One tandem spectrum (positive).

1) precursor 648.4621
507.441(1.00) = C32H59O4+
508.443(0.35)
648.459(0.23) = C34H67NO8P+ (precursor)
95.085(0.19) = C7H11+
109.101(0.17) = C8H13+
81.070(0.11) = C6H9+
83.086(0.09) = C6H11+
123.117(0.07) = C9H15+
183.174(0.07) = C12H23O+
121.101(0.06) = C9H13+
C34H67NO8P+; most likely C34H66NO8P as [M+H]+. No structure assigned. Class: Glycerophospholipids. Confidence 0.96. Retention 18.4 min.

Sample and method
Species: Burkholderia
MS platform: impact
Sample: time: 24 h; extract: ethyl acetate; strain: Burkholderia thailandensis E264; medium: LB
Dataset: Burkholderia trimethoprim LB
Repository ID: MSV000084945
